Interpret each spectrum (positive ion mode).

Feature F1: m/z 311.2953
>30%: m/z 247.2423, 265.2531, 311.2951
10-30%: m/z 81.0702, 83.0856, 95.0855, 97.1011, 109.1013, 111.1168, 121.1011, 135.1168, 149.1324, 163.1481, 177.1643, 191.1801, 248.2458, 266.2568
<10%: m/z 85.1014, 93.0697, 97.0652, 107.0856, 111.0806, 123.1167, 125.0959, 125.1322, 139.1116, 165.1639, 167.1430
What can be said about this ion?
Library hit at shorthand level: FA 18:1 ethyl ester | C20H38O2 | [M+H]+. Compound class: fatty acid ester. Retention time: 6.8 min.
Assigned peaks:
81.0702 C6H9+
83.0856 C6H11+
85.1014 C6H13+
93.0697 C7H9+
95.0855 C7H11+
97.0652 C6H9O+
97.1011 C7H13+
107.0856 C8H11+
109.1013 C8H13+
111.0806 C7H11O+
111.1168 C8H15+
121.1011 C9H13+
123.1167 C9H15+
125.0959 C8H13O+
125.1322 C9H17+
135.1168 C10H15+
139.1116 C9H15O+
149.1324 C11H17+
163.1481 C12H19+
165.1639 C12H21+
167.1430 C11H19O+
247.2423 C18H31+
265.2531 C18H33O+
311.2951 C20H39O2+ precursor

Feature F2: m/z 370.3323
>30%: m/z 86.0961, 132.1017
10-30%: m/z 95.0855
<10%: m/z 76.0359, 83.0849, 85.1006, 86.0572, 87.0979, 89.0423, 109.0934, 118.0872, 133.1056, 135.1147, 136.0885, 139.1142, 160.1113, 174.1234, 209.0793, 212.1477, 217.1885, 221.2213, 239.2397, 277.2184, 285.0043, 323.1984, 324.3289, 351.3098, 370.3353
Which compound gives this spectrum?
Ion C22H44NO3+, likely [M+H]+ of C22H43NO3; structure open. Likely class: Carboxylic acids and derivatives. Retention time: 6.8 min.
Candidates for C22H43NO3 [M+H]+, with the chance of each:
38% Leu-C16:0, CCCCCCCCCCCCCCCC(=O)NC(CC(C)C)C(=O)O
15% N-Palmitoyl isoleucine, CCCCCCCCCCCCCCCC(=O)NC(C(=O)O)C(C)CC
47% not listed
Assigned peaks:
83.0849 C6H11+
86.0961 C5H12N+
95.0855 C7H11+
132.1017 C6H14NO2+
160.1113 C11H14N+

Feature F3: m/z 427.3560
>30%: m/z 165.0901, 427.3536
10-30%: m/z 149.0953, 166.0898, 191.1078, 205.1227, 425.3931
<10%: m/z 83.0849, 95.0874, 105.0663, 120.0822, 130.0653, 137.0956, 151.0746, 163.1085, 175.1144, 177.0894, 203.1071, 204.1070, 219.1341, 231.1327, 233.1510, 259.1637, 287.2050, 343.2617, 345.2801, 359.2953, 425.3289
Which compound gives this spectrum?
Ion C29H47O2+, likely [M+H]+ of C29H46O2; structure open. Likely class: Prenol lipids. Retention time: 6.7 min.
Candidates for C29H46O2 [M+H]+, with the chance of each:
39% CC(C)=CCCC(C)=CCCC(C)CCCC1(C)CCc2c(C)c(O)c(C)c(C)c2O1
4% Cc1c(C)c2c(c(C)c1O)CCC(C)(CCCC(C)CC=CC(C)C=CCC(C)C)O2
3% CC(C)=CCCC(C)CCCC(C)=CCCC1(C)CCc2c(C)c(O)c(C)c(C)c2O1 (in silico)
3% C=CC(C(C)CCC=C(C)CCCC(C)C)C1(C)CCc2c(C)c(O)c(C)c(C)c2O1
51% not listed
Assigned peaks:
83.0849 C6H11+
137.0956 C9H13O+
149.0953 C10H13O+
151.0746 C9H11O2+
165.0901 C10H13O2+
177.0894 C11H13O2+
203.1071 C13H15O2+
205.1227 C13H17O2+
343.2617 C23H35O2+
345.2801 C23H37O2+
359.2953 C24H39O2+
427.3536 C29H47O2+ precursor

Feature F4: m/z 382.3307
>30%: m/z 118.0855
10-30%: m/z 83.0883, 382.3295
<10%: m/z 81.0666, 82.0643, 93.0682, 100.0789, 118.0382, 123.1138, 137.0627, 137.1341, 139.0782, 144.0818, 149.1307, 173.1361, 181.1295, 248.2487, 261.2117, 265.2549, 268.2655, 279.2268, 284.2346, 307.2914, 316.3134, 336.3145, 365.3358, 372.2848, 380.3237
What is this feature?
Ion C23H44NO3+, likely [M+H]+ of C23H43NO3; structure open. Likely class: Carboxylic acids and derivatives. Retention time: 6.7 min.
Assigned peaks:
118.0855 C5H12NO2+
382.3295 C23H44NO3+ precursor

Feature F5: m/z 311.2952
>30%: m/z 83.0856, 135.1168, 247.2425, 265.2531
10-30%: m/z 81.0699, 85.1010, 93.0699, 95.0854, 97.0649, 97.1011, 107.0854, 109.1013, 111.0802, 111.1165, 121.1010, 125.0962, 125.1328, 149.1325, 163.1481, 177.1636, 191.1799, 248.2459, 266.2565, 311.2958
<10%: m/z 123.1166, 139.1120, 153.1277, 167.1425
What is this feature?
[M+H]+ of FA 18:1 ethyl ester, C20H38O2; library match, given at the level the spectrum supports. Belongs to fatty acid ester. Retention time: 6.9 min.
Assigned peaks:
81.0699 C6H9+
83.0856 C6H11+
85.1010 C6H13+
93.0699 C7H9+
95.0854 C7H11+
97.0649 C6H9O+
97.1011 C7H13+
107.0854 C8H11+
109.1013 C8H13+
111.0802 C7H11O+
111.1165 C8H15+
121.1010 C9H13+
123.1166 C9H15+
125.0962 C8H13O+
125.1328 C9H17+
135.1168 C10H15+
139.1120 C9H15O+
149.1325 C11H17+
153.1277 C10H17O+
163.1481 C12H19+
167.1425 C11H19O+
247.2425 C18H31+
265.2531 C18H33O+
311.2958 C20H39O2+ precursor

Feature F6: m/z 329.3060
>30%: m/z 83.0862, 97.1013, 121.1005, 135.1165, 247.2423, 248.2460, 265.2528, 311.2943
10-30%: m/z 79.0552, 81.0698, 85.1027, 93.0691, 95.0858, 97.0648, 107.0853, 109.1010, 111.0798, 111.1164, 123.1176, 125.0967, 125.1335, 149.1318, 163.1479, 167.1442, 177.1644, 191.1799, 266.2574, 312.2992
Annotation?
Ion C20H41O3+, likely [M+H]+ of C20H40O3; structure open. Likely class: Fatty Acyls. Retention time: 6.8 min.
Candidates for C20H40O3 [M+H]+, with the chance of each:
9% ethyl 12-hydroxyoctadecanoate, CCCCCCC(O)CCCCCCCCCCC(=O)OCC
7% ethyl 10-hydroxyoctadecanoate, CCCCCCCCC(O)CCCCCCCCC(=O)OCC
6% ethyl 9-hydroxyoctadecanoate, CCCCCCCCCC(O)CCCCCCCC(=O)OCC
78% not listed
Assigned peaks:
81.0698 C6H9+
83.0862 C6H11+
93.0691 C7H9+
95.0858 C7H11+
97.0648 C6H9O+
97.1013 C7H13+
107.0853 C8H11+
109.1010 C8H13+
111.0798 C7H11O+
111.1164 C8H15+
121.1005 C9H13+
123.1176 C9H15+
125.0967 C8H13O+
135.1165 C10H15+
149.1318 C11H17+
163.1479 C12H19+
177.1644 C13H21+
247.2423 C18H31+
265.2528 C18H33O+
311.2943 C20H39O2+

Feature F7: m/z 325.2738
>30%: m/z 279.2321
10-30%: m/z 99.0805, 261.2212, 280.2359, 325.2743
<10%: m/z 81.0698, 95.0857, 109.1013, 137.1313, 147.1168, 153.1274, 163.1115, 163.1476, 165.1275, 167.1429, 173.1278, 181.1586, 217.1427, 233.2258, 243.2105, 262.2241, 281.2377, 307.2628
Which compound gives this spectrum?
Ion formula C20H37O3+; adduct and structure open. Likely class: Fatty Acyls. Retention time: 6.8 min.
Assigned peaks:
81.0698 C6H9+
95.0857 C7H11+
99.0805 C6H11O+
147.1168 C11H15+
163.1476 C12H19+
165.1275 C11H17O+
181.1586 C12H21O+
243.2105 C18H27+
261.2212 C18H29O+
279.2321 C18H31O2+
325.2743 C20H37O3+ precursor

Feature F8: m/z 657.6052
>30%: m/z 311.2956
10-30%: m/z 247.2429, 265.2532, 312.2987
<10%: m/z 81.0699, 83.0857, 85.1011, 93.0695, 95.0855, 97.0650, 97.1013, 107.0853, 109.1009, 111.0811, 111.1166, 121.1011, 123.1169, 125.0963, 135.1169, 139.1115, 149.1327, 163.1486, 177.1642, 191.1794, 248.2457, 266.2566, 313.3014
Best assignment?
Ion formula C40H81O6+; adduct and structure open. Likely class: Fatty Acyls. Retention time: 6.8 min.
Assigned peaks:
83.0857 C6H11+
95.0855 C7H11+
97.1013 C7H13+
111.1166 C8H15+
121.1011 C9H13+
135.1169 C10H15+
149.1327 C11H17+
247.2429 C18H31+
265.2532 C18H33O+
311.2956 C20H39O2+

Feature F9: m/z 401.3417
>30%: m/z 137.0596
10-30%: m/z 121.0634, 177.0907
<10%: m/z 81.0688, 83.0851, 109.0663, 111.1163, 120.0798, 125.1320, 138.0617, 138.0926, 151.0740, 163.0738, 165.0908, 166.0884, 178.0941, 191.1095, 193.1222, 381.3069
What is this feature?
Ion formula C27H45O2+; adduct and structure open. Likely class: Prenol lipids. Retention time: 6.8 min.
Candidates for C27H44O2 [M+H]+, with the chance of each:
30% CC(=CCCC1(C)CCc2cc(O)cc(C)c2O1)CCCC(C)CCCC(C)C
70% not listed
Assigned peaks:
81.0688 C6H9+
111.1163 C8H15+
121.0634 C8H9O+
137.0596 C8H9O2+
151.0740 C9H11O2+
163.0738 C10H11O2+
177.0907 C11H13O2+

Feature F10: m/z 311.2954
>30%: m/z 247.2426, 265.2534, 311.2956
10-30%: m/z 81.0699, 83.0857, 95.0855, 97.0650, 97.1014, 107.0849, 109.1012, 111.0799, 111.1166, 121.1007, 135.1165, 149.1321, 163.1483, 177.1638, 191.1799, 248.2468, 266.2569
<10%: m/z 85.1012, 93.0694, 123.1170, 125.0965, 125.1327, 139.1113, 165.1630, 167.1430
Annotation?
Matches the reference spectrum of FA 18:1 ethyl ester: C20H38O2, ion [M+H]+. Double-bond position and branching are not determined. Compound class: fatty acid ester. Co-elutes with F6, which gives this ion as a fragment: possibly formed in the source. Retention time: 6.8 min.
Assigned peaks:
81.0699 C6H9+
83.0857 C6H11+
85.1012 C6H13+
93.0694 C7H9+
95.0855 C7H11+
97.0650 C6H9O+
97.1014 C7H13+
107.0849 C8H11+
109.1012 C8H13+
111.0799 C7H11O+
111.1166 C8H15+
121.1007 C9H13+
123.1170 C9H15+
125.0965 C8H13O+
125.1327 C9H17+
135.1165 C10H15+
139.1113 C9H15O+
149.1321 C11H17+
163.1483 C12H19+
165.1630 C12H21+
167.1430 C11H19O+
247.2426 C18H31+
265.2534 C18H33O+
311.2956 C20H39O2+ precursor

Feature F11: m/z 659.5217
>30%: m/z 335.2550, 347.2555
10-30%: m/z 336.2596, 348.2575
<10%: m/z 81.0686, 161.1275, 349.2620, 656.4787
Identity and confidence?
No annotation. Retention time: 6.7 min.

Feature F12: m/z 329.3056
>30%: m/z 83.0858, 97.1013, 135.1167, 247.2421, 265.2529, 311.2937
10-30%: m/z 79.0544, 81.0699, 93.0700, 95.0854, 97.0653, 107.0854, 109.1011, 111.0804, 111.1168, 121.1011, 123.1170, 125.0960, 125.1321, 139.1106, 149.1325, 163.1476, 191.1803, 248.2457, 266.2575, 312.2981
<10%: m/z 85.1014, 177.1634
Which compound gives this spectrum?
Ion C20H41O3+, likely [M+H]+ of C20H40O3; structure open. Likely class: Fatty Acyls. Retention time: 6.9 min.
Candidates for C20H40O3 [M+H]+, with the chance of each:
9% ethyl 12-hydroxyoctadecanoate, CCCCCCC(O)CCCCCCCCCCC(=O)OCC
7% ethyl 10-hydroxyoctadecanoate, CCCCCCCCC(O)CCCCCCCCC(=O)OCC
6% ethyl 9-hydroxyoctadecanoate, CCCCCCCCCC(O)CCCCCCCC(=O)OCC
78% not listed
Assigned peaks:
79.0544 C6H7+
81.0699 C6H9+
83.0858 C6H11+
85.1014 C6H13+
93.0700 C7H9+
95.0854 C7H11+
97.0653 C6H9O+
97.1013 C7H13+
107.0854 C8H11+
109.1011 C8H13+
111.0804 C7H11O+
111.1168 C8H15+
121.1011 C9H13+
123.1170 C9H15+
125.0960 C8H13O+
125.1321 C9H17+
135.1167 C10H15+
139.1106 C9H15O+
149.1325 C11H17+
163.1476 C12H19+
177.1634 C13H21+
247.2421 C18H31+
265.2529 C18H33O+
311.2937 C20H39O2+

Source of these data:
Sample origin: Homo sapiens
Instrument: maXis
Extract: methanol-water (1:1)
Material: feces
Clinical group: healthy
Method: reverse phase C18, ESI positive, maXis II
Study: twin study
Repository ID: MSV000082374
